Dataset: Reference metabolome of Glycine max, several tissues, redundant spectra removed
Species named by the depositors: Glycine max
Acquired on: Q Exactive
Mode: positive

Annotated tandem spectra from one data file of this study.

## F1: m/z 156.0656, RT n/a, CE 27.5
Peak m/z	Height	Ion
110.0235	1.00	C5H4NO2+ (C2H6O lost)
84.0443	0.39	C4H6NO+ (C3H4O2 lost)
110.0710	0.27
138.0548	0.23	C7H8NO2+ (H2O lost)
73.0283	0.21	C3H5O2+ (C4H5NO lost)
110.0598	0.18	C6H8NO+ (CH2O2 lost)
156.0652	0.12	precursor
150.9688	0.09
56.9650	0.06
82.0649	0.04
72.9370	0.03
70.9577	0.03
96.0442	0.03
114.0545	0.03
132.9581	0.03
93.0444	0.02
83.0600	0.02
82.0284	0.02
What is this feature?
C7H10NO3+; most likely C7H9NO3 as [M+H]+. No structure assigned. Estimated probability 0.85.

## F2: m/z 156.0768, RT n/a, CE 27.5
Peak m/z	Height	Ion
110.0712	1.00	C5H8N3+ histidine immonium
83.0602	0.13	C4H7N2+ (C2H3NO2 lost)
156.0766	0.12	precursor
93.0446	0.08	C5H5N2+ (CH5NO2 lost)
95.0602	0.07	C5H7N2+ (CH3NO2 lost)
82.0526	0.03
119.0185	0.02
Best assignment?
Level 2: histidine | C6H9N3O2 | [M+H]+ | c1(CC(N)C(=O)O)c[nH]cn1. Compound class: Organic acids and derivatives / Carboxylic acids and derivatives.

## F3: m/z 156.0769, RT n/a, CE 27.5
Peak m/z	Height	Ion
110.0711	1.00	C5H8N3+ histidine immonium
156.0766	0.12	precursor
83.0602	0.11	C4H7N2+ (C2H3NO2 lost)
93.0446	0.09	C5H5N2+ (CH5NO2 lost)
95.0602	0.07	C5H7N2+ (CH3NO2 lost)
82.0524	0.03
Best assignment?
Neutral formula C6H9N3O2 ([M+H]+); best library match histidine, SMILES NC(Cc1c[nH]cn1)C(=O)O. (Organic acids and derivatives / Carboxylic acids and derivatives)

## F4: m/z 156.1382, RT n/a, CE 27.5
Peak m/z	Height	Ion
156.1381	1.00	precursor
72.0443	0.93	C3H6NO+ (C6H12 lost)
55.0181	0.47	C3H3O+ (C6H15N lost)
97.0282	0.24
69.0334	0.23	C4H5O+ (C5H13N lost)
56.9650	0.15
57.0701	0.09	C4H9+ (C5H9NO lost)
110.0711	0.06
110.0235	0.05
102.1273	0.04	C6H16N+ (C3H2O lost)
138.0547	0.04
110.0597	0.04
85.1011	0.02
69.0698	0.02
116.0013	0.02
55.0545	0.02
Which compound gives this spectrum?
C9H18NO+; most likely C9H17NO as [M+H]+. No structure assigned. Estimated probability 0.95.
Ranked candidates for C9H17NO [M+H]+: N-hexylprop-2-enamide, C=CC(=O)NCCCCCC, p=0.21; not listed, p=0.79

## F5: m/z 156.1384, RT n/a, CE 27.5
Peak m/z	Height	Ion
57.0701	1.00	C4H9+ (C5H9NO lost)
156.1381	0.36	precursor
85.0647	0.17	C5H9O+ (C4H9N lost)
56.9650	0.11
110.0710	0.08
100.0756	0.08	C5H10NO+ (C4H8 lost)
55.0545	0.07	C4H7+ (C5H11NO lost)
102.0914	0.05	C5H12NO+ (C4H6 lost)
110.0235	0.04
72.0806	0.04
114.0911	0.04
138.0547	0.03
96.0441	0.02
Best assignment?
Ion formula C9H18NO+; adduct and structure open. Estimated probability 0.99.

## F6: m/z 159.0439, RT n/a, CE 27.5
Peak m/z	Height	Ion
103.0541	1.00	C8H7+ (C2O2 lost)
131.0489	0.64	C9H7O+ (CO lost)
159.0439	0.28	precursor
95.0493	0.08
116.9859	0.07
72.0443	0.06
131.1177	0.05
98.9752	0.04
134.9963	0.04
56.9650	0.03
72.0808	0.02
What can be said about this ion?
Ion formula C10H7O2+; adduct and structure open. Estimated probability 1.00.
Ranked candidates for C10H6O2 [M+H]+: 1,4-Naphthoquinone, O=C1C=CC(=O)c2ccccc21, p=0.30; 1,2-Naphthoquinone, O=C1C=Cc2ccccc2C1=O, p=0.21; 3-methylideneindene-1,2-dione, C=C1C(=O)C(=O)c2ccccc21, p=0.03; not listed, p=0.46

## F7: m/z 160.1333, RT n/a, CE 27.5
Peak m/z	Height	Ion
114.1276	1.00	C7H16N+ (CH2O2 lost)
55.0545	0.13	C4H7+ (C4H11NO2 lost)
140.0340	0.08
118.0651	0.06
97.1010	0.06	C7H13+ (CH5NO2 lost)
56.9651	0.03
69.0698	0.02
132.0805	0.02
112.0391	0.02
Identity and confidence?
Ion formula C8H18NO2+; adduct and structure open. Likely class: Carboxylic acids and derivatives. Estimated probability 1.00.

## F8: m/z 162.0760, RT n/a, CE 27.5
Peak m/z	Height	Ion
84.0443	1.00	C4H6NO+ (C2H6O3 lost)
116.0704	0.30	C5H10NO2+ (CH2O2 lost)
56.0497	0.21	C3H6N+ (C3H6O4 lost)
130.0497	0.13	C5H8NO3+ (CH4O lost)
85.0283	0.08	C4H5O2+ (C2H7NO2 lost)
98.0598	0.06	C5H8NO+ (CH2O2 + H2O lost)
121.0163	0.06
84.0806	0.05
61.0286	0.05
102.0912	0.05
55.0181	0.05
118.0348	0.04
145.0491	0.04	C6H9O4+ (NH3 lost)
58.0653	0.04
86.0346	0.04
120.0199	0.04
162.0754	0.04	precursor
55.0545	0.04
138.0297	0.04
139.0269	0.03
100.0242	0.03
57.0337	0.03	C3H5O+ (C3H7NO3 lost)
Best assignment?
Level 3: C6H11NO4 | [M+H]+ | Glutamic acid gamma methyl ester or isomer | O=C(O)C(N)CCC(=O)OC

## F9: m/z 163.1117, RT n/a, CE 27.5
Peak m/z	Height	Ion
93.0697	1.00	C7H9+ (C4H6O lost)
145.1010	0.99	C11H13+ (H2O lost)
163.1115	0.96	precursor
81.0697	0.96	C6H9+ (C5H6O lost)
121.1010	0.82	C9H13+ (C2H2O lost)
79.0540	0.64	C6H7+ (C5H8O lost)
105.0697	0.41	C8H9+ (C3H6O lost)
119.0854	0.37	C9H11+ (C2H4O lost)
103.0540	0.32	C8H7+ (C3H8O lost)
109.0647	0.32	C7H9O+ (C4H6 lost)
91.0540	0.29	C7H7+ (C4H8O lost)
107.0853	0.27	C8H11+ (C3H4O lost)
121.9660	0.24
95.0490	0.24	C6H7O+ (C5H8 lost)
131.0490	0.22
127.0751	0.20
67.0543	0.19	C5H7+ (C6H8O lost)
69.0334	0.18	C4H5O+ (C7H10 lost)
117.0696	0.16	C9H9+ (C2H6O lost)
55.0181	0.16	C3H3O+ (C8H12 lost)
130.0774	0.15	C10H10+•
62.9292	0.14
Best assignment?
Ion formula C11H15O+; adduct and structure open. Estimated probability 1.00.

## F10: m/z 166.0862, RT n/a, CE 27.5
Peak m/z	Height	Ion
120.0806	1.00	C8H10N+ (CH2O2 lost)
103.0540	0.14	C8H7+ (CH5NO2 lost)
93.0697	0.03	C7H9+ (C2H3NO2 lost)
107.0490	0.02	C7H7O+ (C2H5NO lost)
Annotation?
Neutral formula C9H11NO2 ([M+H]+); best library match Phenylalanine, SMILES NC(Cc1ccccc1)C(=O)O. (Organic acids and derivatives > Carboxylic acids and derivatives)

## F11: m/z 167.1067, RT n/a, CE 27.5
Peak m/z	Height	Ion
107.0854	1.00	C8H11+ (C2H4O2 lost)
79.0541	0.70	C6H7+ (C4H8O2 lost)
93.0697	0.60	C7H9+ (C3H6O2 lost)
149.0960	0.56	C10H13O+ (H2O lost)
105.0698	0.50	C8H9+ (C2H6O2 lost)
121.1010	0.47	C9H13+ (CH2O2 lost)
91.0540	0.38	C7H7+ (C3H8O2 lost)
167.1065	0.30	precursor
131.0853	0.27	C10H11+ (2 H2O lost)
121.0162	0.24
121.0836	0.19
139.0270	0.17
95.0488	0.16	C6H7O+ (C4H8O lost)
69.0698	0.12	C5H9+ (C5H6O2 lost)
55.0544	0.12	C4H7+ (C6H8O2 lost)
55.0181	0.12	C3H3O+ (C7H12O lost)
144.0324	0.09
67.0542	0.09	C5H7+ (C5H8O2 lost)
107.0488	0.09	C7H7O+ (C3H8O lost)
56.9649	0.09
137.0957	0.08	C9H13O+ (CH2O lost)
121.0644	0.08	C8H9O+ (C2H6O lost)
What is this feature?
Ion formula C10H15O2+; adduct and structure open. Estimated probability 1.00.

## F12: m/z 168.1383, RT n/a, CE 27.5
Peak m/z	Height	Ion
55.0545	1.00	C4H7+ (C6H11NO lost)
83.0854	0.25	C6H11+ (C4H7NO lost)
100.1118	0.24	C6H14N+ (C4H4O lost)
109.0283	0.16
81.0333	0.13	C5H5O+ (C5H13N lost)
98.0598	0.10	C5H8NO+ (C5H10 lost)
98.0961	0.09	C6H12N+ (C4H6O lost)
126.0908	0.09	C7H12NO+ (C3H6 lost)
127.0388	0.08
97.0281	0.07
70.0652	0.07	C4H8N+ (C6H10O lost)
69.0333	0.06	C4H5O+ (C6H13N lost)
168.1382	0.06	precursor
81.0696	0.05	C6H9+ (C4H9NO lost)
152.0338	0.05
53.0387	0.04	C4H5+ (C6H13NO lost)
55.0180	0.04	C3H3O+ (C7H15N lost)
65.0385	0.04
111.0440	0.04
84.0806	0.02
What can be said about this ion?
C10H18NO+; most likely C10H17NO as [M+H]+. No structure assigned. Estimated probability 0.96.

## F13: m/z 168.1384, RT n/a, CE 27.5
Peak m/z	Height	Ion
69.0699	1.00	C5H9+ (C5H9NO lost)
86.0963	0.50	C5H12N+ (C5H6O lost)
168.1381	0.30	precursor
55.0546	0.26	C4H7+ (C6H11NO lost)
112.0756	0.15	C6H10NO+ (C4H8 lost)
100.0757	0.13	C5H10NO+ (C5H8 lost)
70.0652	0.12	C4H8N+ (C6H10O lost)
57.0701	0.08	C4H9+ (C6H9NO lost)
84.0808	0.06	C5H10N+ (C5H8O lost)
67.0543	0.05	C5H7+ (C5H11NO lost)
83.0490	0.05	C5H7O+ (C5H11N lost)
81.0334	0.04	C5H5O+ (C5H13N lost)
109.0281	0.04
152.0339	0.04
56.9650	0.04
127.0386	0.03
Annotation?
Ion formula C10H18NO+; adduct and structure open. Estimated probability 1.00.

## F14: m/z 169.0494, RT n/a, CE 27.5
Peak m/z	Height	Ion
109.0283	1.00	C6H5O2+ (C2H4O2 lost)
81.0334	0.86	C5H5O+ (C3H4O3 lost)
97.0283	0.38	C5H5O2+ (C3H4O2 lost)
53.0389	0.30	C4H5+ (C4H4O4 lost)
127.0388	0.12	C6H7O3+ (C2H2O lost)
152.0339	0.06
111.0439	0.04	C6H7O2+ (C2H2O2 lost)
What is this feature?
Ion formula C8H9O4+; adduct and structure open. Estimated probability 0.99.

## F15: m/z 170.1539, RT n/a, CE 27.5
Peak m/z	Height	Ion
86.0962	1.00	C5H12N+ (C5H8O lost)
57.0701	0.79	C4H9+ (C6H11NO lost)
69.0699	0.70	C5H9+ (C5H11NO lost)
85.0647	0.51	C5H9O+ (C5H11N lost)
102.0912	0.31	C5H12NO+ (C5H8 lost)
170.1537	0.25	precursor
84.0442	0.15	C4H6NO+ (C6H14 lost)
114.0912	0.10	C6H12NO+ (C4H8 lost)
72.0442	0.09	C3H6NO+ (C7H14 lost)
55.0544	0.07	C4H7+ (C6H13NO lost)
130.0497	0.06
163.0387	0.06
53.0023	0.03
74.0598	0.02
100.0243	0.02
152.0702	0.02
83.0851	0.02
124.0754	0.02
146.9612	0.02
What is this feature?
Ion formula C10H20NO+; adduct and structure open. Estimated probability 1.00.
Ranked candidates for C10H21NO2 [M+H-H2O]+: N-(4-hydroxypentyl)pentanamide, CCCCC(=O)NCCCC(C)O, p=0.17; N-(3-hydroxypentyl)pentanamide, CCCCC(=O)NCCC(O)CC, p=0.04; not listed, p=0.79

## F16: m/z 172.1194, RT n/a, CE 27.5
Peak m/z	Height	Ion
60.0559	1.00
113.0708	0.99	C5H9N2O+ (CH5N3 lost)
85.0760	0.42	C4H9N2+ (C2H5N3O lost)
86.0348	0.27
70.0652	0.13	C4H8N+ (C2H6N4O lost)
87.0916	0.11	C4H11N2+ (C2H3N3O lost)
56.9650	0.09
84.0808	0.08
149.9718	0.06
119.0188	0.06
126.0914	0.05
172.1191	0.04	precursor
72.0680	0.04
86.0963	0.04
98.9751	0.04
58.0653	0.03
155.1181	0.03
137.0290	0.03
155.0926	0.03
149.0658	0.03
159.0436	0.03
126.0151	0.03
Which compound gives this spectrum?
C6H14N5O+; most likely C6H13N5O as [M+H]+. No structure assigned. Estimated probability 0.96.

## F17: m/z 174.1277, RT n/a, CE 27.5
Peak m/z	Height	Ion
174.1274	1.00	precursor
132.0805	0.48	C9H10N+ (C3H6 lost)
118.0650	0.24	C8H8N+ (C4H8 lost)
144.0806	0.19	C10H10N+ (C2H6 lost)
159.1038	0.19	C11H13N+•
145.0885	0.12	C10H11N+•
158.0962	0.10	C11H12N+ (CH4 lost)
106.0649	0.07	C7H8N+ (C5H8 lost)
130.0648	0.07	C9H8N+ (C3H8 lost)
91.0538	0.06	C7H7+ (C5H9N lost)
70.0649	0.05
117.0569	0.05	C8H7N+•
131.0724	0.04
56.9649	0.02
74.9305	0.02
146.0957	0.02	C10H12N+ (C2H4 lost)
57.0336	0.01
97.0283	0.01
128.0697	0.01
142.0771	0.01
82.0647	0.01
57.0700	0.01	C4H9+ (C8H7N lost)
What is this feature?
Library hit: 2,2,4-Trimethyl-1,2-dihydroquinoline; C12H15N; [M+H]+; CC1=CC(C)(C)Nc2ccccc21. Compound class: Organoheterocyclic compounds > Quinolines and derivatives.

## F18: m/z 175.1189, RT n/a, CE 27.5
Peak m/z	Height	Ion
70.0651	1.00	C4H8N+ (C2H7N3O2 lost)
60.0558	0.25
116.0704	0.17	C5H10NO2+ (CH5N3 lost)
175.1187	0.17	precursor
130.0973	0.08	C5H12N3O+ (CH3NO lost)
132.0208	0.06
158.0926	0.04	C6H12N3O2+ (NH3 lost)
72.0808	0.04	C4H10N+ (C2H5N3O2 lost)
112.0870	0.03	C5H10N3+ (CH5NO2 lost)
What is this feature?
Putatively Arginine (C6H14N4O2, [M+H]+): OC(=O)C(N)CCCNC(=N)N. Compound class: Organic acids and derivatives > Carboxylic acids and derivatives.

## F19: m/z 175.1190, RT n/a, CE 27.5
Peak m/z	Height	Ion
70.0651	1.00	C4H8N+ (C2H7N3O2 lost)
60.0558	0.30
116.0705	0.22	C5H10NO2+ (CH5N3 lost)
175.1188	0.21	precursor
130.0973	0.10	C5H12N3O+ (CH3NO lost)
158.0923	0.06	C6H12N3O2+ (NH3 lost)
72.0807	0.04	C4H10N+ (C2H5N3O2 lost)
112.0869	0.04	C5H10N3+ (CH5NO2 lost)
71.0491	0.02	C4H7O+ (C2H8N4O lost)
Annotation?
Putatively Arginine (C6H14N4O2, [M+H]+): N=C(N)NCCCC(N)C(=O)O. Compound class: Carboxylic acids and derivatives.

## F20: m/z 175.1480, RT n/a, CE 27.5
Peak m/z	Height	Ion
119.0854	1.00	C9H11+ (C4H8 lost)
175.1479	0.87	precursor
133.1010	0.77	C10H13+ (C3H6 lost)
105.0698	0.30	C8H9+ (C5H10 lost)
69.0699	0.28	C5H9+ (C8H10 lost)
147.1169	0.12	C11H15+ (C2H4 lost)
91.0541	0.11	C7H7+ (C6H12 lost)
55.0545	0.10	C4H7+ (C9H12 lost)
145.1009	0.10	C11H13+ (C2H6 lost)
93.0698	0.06	C7H9+ (C6H10 lost)
95.0853	0.06	C7H11+ (C6H8 lost)
131.0857	0.06	C10H11+ (C3H8 lost)
160.1245	0.06
107.0853	0.06	C8H11+ (C5H8 lost)
81.0697	0.05	C6H9+ (C7H10 lost)
117.0695	0.05	C9H9+ (C4H10 lost)
79.0539	0.04	C6H7+ (C7H12 lost)
121.1008	0.04	C9H13+ (C4H6 lost)
83.0852	0.04
70.0650	0.03
Which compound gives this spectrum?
Ion formula C13H19+; adduct and structure open. Estimated probability 1.00.
Ranked candidates for C13H20O [M+H-H2O]+: 2,5,5-trimethyl-1,3,6,7-tetrahydronaphthalen-2-ol, CC1(O)CC=C2C(=CCCC2(C)C)C1, p=0.12; CC1=CC2=CC(O)CC(C)(C)C2CC1 (in silico), p=0.03; not listed, p=0.85

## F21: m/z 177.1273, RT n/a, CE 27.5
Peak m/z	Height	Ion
177.1272	1.00	precursor
119.0854	0.77	C9H11+ (C3H6O lost)
137.0959	0.64	C9H13O+ (C3H4 lost)
133.1010	0.29	C10H13+ (C2H4O lost)
91.0541	0.26	C7H7+ (C5H10O lost)
161.0957	0.23	C11H13O+ (CH4 lost)
105.0697	0.21	C8H9+ (C4H8O lost)
149.1321	0.20	C11H17+ (CO lost)
135.0805	0.19	C9H11O+ (C3H6 lost)
134.1087	0.13	C10H14+•
122.0722	0.08	C8H10O+•
93.0696	0.08	C7H9+ (C5H8O lost)
117.0695	0.07	C9H9+ (C3H8O lost)
149.0960	0.07	C10H13O+ (C2H4 lost)
109.1010	0.06	C8H13+ (C4H4O lost)
147.0916	0.06
131.0850	0.06	C10H11+ (C2H6O lost)
79.0538	0.03	C6H7+ (C6H10O lost)
121.1007	0.03
107.0853	0.03
128.0615	0.03
133.0642	0.02
Annotation?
Ion formula C12H17O+; adduct and structure open. Estimated probability 0.98.

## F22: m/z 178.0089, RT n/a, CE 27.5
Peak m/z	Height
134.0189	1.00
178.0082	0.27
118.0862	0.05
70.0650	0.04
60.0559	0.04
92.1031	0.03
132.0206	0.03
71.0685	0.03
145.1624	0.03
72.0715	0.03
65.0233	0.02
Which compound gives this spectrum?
Not annotated.

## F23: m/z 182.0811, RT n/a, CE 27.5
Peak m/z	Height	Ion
136.0755	1.00	C8H10NO+ (CH2O2 lost)
123.0439	0.66	C7H7O2+ (C2H5NO lost)
119.0490	0.61	C8H7O+ (CH5NO2 lost)
91.0541	0.60	C7H7+ (C2H5NO3 lost)
165.0544	0.25	C9H9O3+ (NH3 lost)
95.0490	0.23	C6H7O+ (C3H5NO2 lost)
147.0438	0.16	C9H7O2+ (H2O + NH3 lost)
118.0647	0.03	C8H8N+ (CH2O2 + H2O lost)
109.0647	0.03	C7H9O+ (C2H3NO2 lost)
182.0809	0.03	precursor
107.0493	0.02	C7H7O+ (C2H5NO2 lost)
Best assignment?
[M+H]+ of Tyrosine (C9H11NO3); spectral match. NC(Cc1ccc(O)cc1)C(=O)O. Class: Organic acids and derivatives > Carboxylic acids and derivatives.

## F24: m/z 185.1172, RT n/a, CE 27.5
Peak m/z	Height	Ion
121.1010	1.00	C9H13+ (CH2O2 + H2O lost)
71.0491	0.69	C4H7O+ (C6H10O2 lost)
81.0698	0.46	C6H9+ (C4H8O3 lost)
139.1115	0.40	C9H15O+ (CH2O2 lost)
125.0595	0.21	C7H9O2+ (C3H8O lost)
79.0541	0.21	C6H7+ (C4H10O3 lost)
97.0647	0.20	C6H9O+ (C4H8O2 lost)
93.0696	0.20	C7H9+ (C3H8O3 lost)
123.1167	0.19	C9H15+ (CH2O3 lost)
167.1066	0.17	C10H15O2+ (H2O lost)
130.0649	0.16
95.0855	0.15	C7H11+ (C3H6O3 lost)
107.0852	0.15	C8H11+ (C2H6O3 lost)
120.9784	0.13
185.1178	0.13	precursor
138.9890	0.11
59.0493	0.10	C3H7O+ (C7H10O2 lost)
149.0958	0.10	C10H13O+ (2 H2O lost)
139.0179	0.09
69.0699	0.09	C5H9+ (C5H8O3 lost)
105.0697	0.09	C8H9+ (C2H8O3 lost)
102.9680	0.09
Best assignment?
C10H17O3+; most likely C10H16O3 as [M+H]+. No structure assigned. Estimated probability 0.91.

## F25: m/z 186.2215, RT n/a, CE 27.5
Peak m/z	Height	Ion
57.0702	1.00	C4H9+ (C8H19N lost)
71.0855	0.47	C5H11+ (C7H17N lost)
186.2214	0.43	precursor
85.1010	0.14	C6H13+ (C6H15N lost)
137.9838	0.04
56.9650	0.04
84.0443	0.03
53.0024	0.03
114.0539	0.03
55.0544	0.03
85.0283	0.02
102.9678	0.02
Best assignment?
Ion formula C12H28N+; adduct and structure open. Likely class: Organonitrogen compounds. Estimated probability 1.00.
